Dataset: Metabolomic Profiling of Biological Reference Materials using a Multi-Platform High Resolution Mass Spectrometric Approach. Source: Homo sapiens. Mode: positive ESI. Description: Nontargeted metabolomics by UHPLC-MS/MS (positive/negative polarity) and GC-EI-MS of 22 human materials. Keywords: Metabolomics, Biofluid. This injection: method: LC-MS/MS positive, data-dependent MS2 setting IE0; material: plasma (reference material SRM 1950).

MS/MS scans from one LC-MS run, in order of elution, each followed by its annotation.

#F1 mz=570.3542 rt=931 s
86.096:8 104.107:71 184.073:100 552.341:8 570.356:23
LPC 22:5, C30H52NO7P, [M+H]+; lysophosphatidylcholine by its class-specific fragments.
Peaks:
- 86.096: C5H12N+
- 104.107: C5H14NO+
- 184.073: C5H15NO4P+
- 570.356: C30H53NO7P+ (precursor)

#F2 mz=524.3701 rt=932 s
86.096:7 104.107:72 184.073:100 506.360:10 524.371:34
Level 3: LPC 18:0 | C26H54NO7P | [M+H]+. The spectrum gives chain length, not branching or attachment site.
Peaks:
- 86.096: C5H12N+
- 104.107: C5H14NO+
- 184.073: C5H15NO4P+
- 506.360: C26H53NO6P+
- 524.371: C26H55NO7P+ (precursor)

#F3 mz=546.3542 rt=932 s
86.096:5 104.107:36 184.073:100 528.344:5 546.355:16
Ion formula C26H54NNaO7P+; adduct and structure open. Class: Glycerophospholipids. This ion alone may not settle the call.
Peaks:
- 86.096: C5H12N+
- 104.107: C5H14NO+
- 546.355: C26H54NNaO7P+ (precursor)

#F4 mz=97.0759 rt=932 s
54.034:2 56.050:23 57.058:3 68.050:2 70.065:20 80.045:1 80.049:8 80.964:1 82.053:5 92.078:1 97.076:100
Ion formula C5H9N2+; adduct and structure open.
Peaks:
- 54.034: C3H4N+
- 56.050: C3H6N+
- 68.050: C4H6N+
- 70.065: C4H8N+
- 80.049: C5H6N+
- 97.076: C5H9N2+ (precursor)

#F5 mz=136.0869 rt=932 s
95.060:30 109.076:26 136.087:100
Ion formula C7H10N3+; adduct and structure open.
Peaks:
- 95.060: C5H7N2+
- 109.076: C6H9N2+
- 136.087: C7H10N3+ (precursor)

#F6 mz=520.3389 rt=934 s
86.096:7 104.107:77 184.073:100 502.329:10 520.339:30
lysophosphatidylcholine; LPC 18:2; C26H50NO7P; [M+H]+.
Peaks:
- 86.096: C5H12N+
- 104.107: C5H14NO+
- 184.073: C5H15NO4P+
- 502.329: C26H49NO6P+
- 520.339: C26H51NO7P+ (precursor)

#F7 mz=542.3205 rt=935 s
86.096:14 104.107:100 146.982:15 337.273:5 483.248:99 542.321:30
Likely formula C26H50NO7P ([M+Na]+, ion C26H50NNaO7P+). Class: Glycerophospholipids.
Peaks:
- 86.096: C5H12N+
- 104.107: C5H14NO+
- 146.982: C2H5NaO4P+
- 337.273: C21H37O3+
- 483.248: C23H41NaO7P+
- 542.321: C26H50NNaO7P+ (precursor)

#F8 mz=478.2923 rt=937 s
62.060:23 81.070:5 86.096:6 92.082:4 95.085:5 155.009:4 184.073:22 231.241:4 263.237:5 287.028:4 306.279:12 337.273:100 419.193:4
Ion formula C23H45NO7P+; adduct and structure open. Class: Glycerophospholipids.
Peaks:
- 62.060: C2H8NO+
- 81.070: C6H9+
- 86.096: C5H12N+
- 95.085: C7H11+
- 184.073: C5H15NO4P+
- 263.237: C18H31O+
- 306.279: C20H36NO+
- 337.273: C21H37O3+

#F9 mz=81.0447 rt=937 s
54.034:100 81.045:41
Likely formula C4H4N2 ([M+H]+, ion C4H5N2+).
Candidates, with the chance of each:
- 34% Pyrimidine, c1cncnc1 as [M+H]+
- 7% 1H-imidazol-5-ylmethanol, OCc1cnc[nH]1 as [M+H-H2O]+
- 3% Pyrazine, c1cnccn1 as [M+H]+
- 56% something else
Peaks:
- 54.034: C3H4N+
- 81.045: C4H5N2+ (precursor)

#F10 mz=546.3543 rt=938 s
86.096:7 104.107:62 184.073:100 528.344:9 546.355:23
Ion formula C26H54NNaO7P+; adduct and structure open. Class: Glycerophospholipids. This ion alone may not settle the call.
Peaks:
- 86.096: C5H12N+
- 104.107: C5H14NO+
- 546.355: C26H54NNaO7P+ (precursor)

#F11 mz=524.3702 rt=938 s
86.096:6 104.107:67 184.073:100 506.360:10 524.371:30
Level 3: LPC 18:0 | C26H54NO7P | [M+H]+. The spectrum gives chain length, not branching or attachment site.
Peaks:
- 86.096: C5H12N+
- 104.107: C5H14NO+
- 184.073: C5H15NO4P+
- 506.360: C26H53NO6P+
- 524.371: C26H55NO7P+ (precursor)

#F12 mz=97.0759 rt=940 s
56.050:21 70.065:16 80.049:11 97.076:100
Ion formula C5H9N2+; adduct and structure open.
Peaks:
- 56.050: C3H6N+
- 70.065: C4H8N+
- 80.049: C5H6N+
- 97.076: C5H9N2+ (precursor)

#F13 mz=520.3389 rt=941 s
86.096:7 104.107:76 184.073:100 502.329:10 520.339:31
Level 3: LPC 18:2 | C26H50NO7P | [M+H]+. The chain is known only by its carbons and double bonds.
Peaks:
- 86.096: C5H12N+
- 104.107: C5H14NO+
- 184.073: C5H15NO4P+
- 502.329: C26H49NO6P+
- 520.339: C26H51NO7P+ (precursor)

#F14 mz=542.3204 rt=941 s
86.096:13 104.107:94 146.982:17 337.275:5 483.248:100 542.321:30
Likely formula C26H50NO7P ([M+Na]+, ion C26H50NNaO7P+). Class: Glycerophospholipids.
Peaks:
- 86.096: C5H12N+
- 104.107: C5H14NO+
- 146.982: C2H5NaO4P+
- 337.275: C21H37O3+
- 483.248: C23H41NaO7P+
- 542.321: C26H50NNaO7P+ (precursor)

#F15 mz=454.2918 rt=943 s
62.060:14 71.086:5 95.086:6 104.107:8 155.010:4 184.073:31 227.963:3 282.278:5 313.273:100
Ion formula C21H45NO7P+; adduct and structure open. Class: Glycerophospholipids.
Peaks:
- 62.060: C2H8NO+
- 71.086: C5H11+
- 95.086: C7H11+
- 104.107: C5H14NO+
- 184.073: C5H15NO4P+
- 282.278: C18H36NO+
- 313.273: C19H37O3+

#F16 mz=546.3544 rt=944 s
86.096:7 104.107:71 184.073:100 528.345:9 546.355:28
Ion formula C26H54NNaO7P+; adduct and structure open. Class: Glycerophospholipids. This ion alone may not settle the call.
Peaks:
- 86.096: C5H12N+
- 104.107: C5H14NO+
- 546.355: C26H54NNaO7P+ (precursor)

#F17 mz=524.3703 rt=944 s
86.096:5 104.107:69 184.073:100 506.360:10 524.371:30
Level 3: LPC 18:0 | C26H54NO7P | [M+H]+.
Peaks:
- 86.096: C5H12N+
- 104.107: C5H14NO+
- 184.073: C5H15NO4P+
- 506.360: C26H53NO6P+
- 524.371: C26H55NO7P+ (precursor)

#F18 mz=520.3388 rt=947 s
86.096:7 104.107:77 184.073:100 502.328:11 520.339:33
Lipid: LPC 18:2 (C26H50NO7P, [M+H]+). The chain is known only by its carbons and double bonds.
Peaks:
- 86.096: C5H12N+
- 104.107: C5H14NO+
- 184.073: C5H15NO4P+
- 502.328: C26H49NO6P+
- 520.339: C26H51NO7P+ (precursor)

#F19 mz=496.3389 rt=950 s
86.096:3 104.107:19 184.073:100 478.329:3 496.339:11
[M+H]+ of LPC 16:0, C24H50NO7P (rule-based lipid annotation). Branching and the place of the chain on the backbone are not determined.
Peaks:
- 104.107: C5H14NO+
- 184.073: C5H15NO4P+
- 496.339: C24H51NO7P+ (precursor)

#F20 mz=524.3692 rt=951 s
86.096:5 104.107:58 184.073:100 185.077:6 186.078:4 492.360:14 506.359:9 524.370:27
lysophosphatidylcholine; LPC 18:0; C26H54NO7P; [M+H]+.
Peaks:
- 86.096: C5H12N+
- 104.107: C5H14NO+
- 184.073: C5H15NO4P+
- 506.359: C26H53NO6P+
- 524.370: C26H55NO7P+ (precursor)

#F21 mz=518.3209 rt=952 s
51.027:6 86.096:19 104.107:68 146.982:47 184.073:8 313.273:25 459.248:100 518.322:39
Lipid LPC 16:0 (C24H50NO7P, [M+Na]+), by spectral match. Branching and the place of the chain on the backbone are not determined. Class: lysophosphatidylcholine.
Peaks:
- 86.096: C5H12N+
- 104.107: C5H14NO+
- 146.982: C2H5NaO4P+
- 313.273: C19H37O3+
- 459.248: C21H41NaO7P+
- 518.322: C24H50NNaO7P+ (precursor)

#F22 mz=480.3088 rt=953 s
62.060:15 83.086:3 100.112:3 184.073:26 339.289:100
Ion formula C23H47NO7P+; adduct and structure open. Class: Glycerophospholipids.
Peaks:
- 62.060: C2H8NO+
- 184.073: C5H15NO4P+
- 339.289: C21H39O3+

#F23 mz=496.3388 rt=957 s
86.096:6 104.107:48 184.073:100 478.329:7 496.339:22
lysophosphatidylcholine; LPC 16:0; C24H50NO7P; [M+H]+. The spectrum gives chain length, not branching or attachment site.
Peaks:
- 86.096: C5H12N+
- 104.107: C5H14NO+
- 184.073: C5H15NO4P+
- 478.329: C24H49NO6P+
- 496.339: C24H51NO7P+ (precursor)

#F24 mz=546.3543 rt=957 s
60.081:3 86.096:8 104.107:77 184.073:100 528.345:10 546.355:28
Level 3: LPC 20:3 | C28H52NO7P | [M+H]+. Double-bond position and branching are not determined.
Peaks:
- 86.096: C5H12N+
- 104.107: C5H14NO+
- 184.073: C5H15NO4P+
- 528.345: C28H51NO6P+
- 546.355: C28H53NO7P+ (precursor)

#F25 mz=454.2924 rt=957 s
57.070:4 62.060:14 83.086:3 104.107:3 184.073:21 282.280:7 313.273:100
Ion formula C21H45NO7P+; adduct and structure open. Class: Glycerophospholipids.
Peaks:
- 62.060: C2H8NO+
- 184.073: C5H15NO4P+
- 282.280: C18H36NO+
- 313.273: C19H37O3+

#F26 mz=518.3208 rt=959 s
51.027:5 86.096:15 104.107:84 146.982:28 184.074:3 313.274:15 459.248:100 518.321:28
LPC 16:0, C24H50NO7P, [M+Na]+ (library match). Branching and the place of the chain on the backbone are not determined. Belongs to lysophosphatidylcholine.
Peaks:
- 86.096: C5H12N+
- 104.107: C5H14NO+
- 146.982: C2H5NaO4P+
- 313.274: C19H37O3+
- 459.248: C21H41NaO7P+
- 518.321: C24H50NNaO7P+ (precursor)

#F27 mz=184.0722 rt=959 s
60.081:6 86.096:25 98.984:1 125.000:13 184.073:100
Best structure, with high confidence: Phosphocholine, C[N+](C)(C)CCOP(=O)([O-])O (C5H15NO4P, [M]+).
Candidates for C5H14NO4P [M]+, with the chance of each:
- 96% Phosphocholine, C[N+](C)(C)CCOP(=O)([O-])O
- 4% something else
Peaks:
- 60.081: C3H10N+ protonated trimethylamine
- 86.096: C5H12N+
- 125.000: C2H6O4P+
- 184.073: C5H15NO4P+ (precursor)

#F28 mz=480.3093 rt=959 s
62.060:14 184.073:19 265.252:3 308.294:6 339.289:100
Ion formula C23H47NO7P+; adduct and structure open. Class: Glycerophospholipids.
Peaks:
- 62.060: C2H8NO+
- 184.073: C5H15NO4P+
- 308.294: C20H38NO+
- 339.289: C21H39O3+

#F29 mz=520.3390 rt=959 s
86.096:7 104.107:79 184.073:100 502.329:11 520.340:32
Lipid: LPC 18:2 (C26H50NO7P, [M+H]+). Double-bond position and branching are not determined.
Peaks:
- 86.096: C5H12N+
- 104.107: C5H14NO+
- 184.073: C5H15NO4P+
- 502.329: C26H49NO6P+
- 520.340: C26H51NO7P+ (precursor)
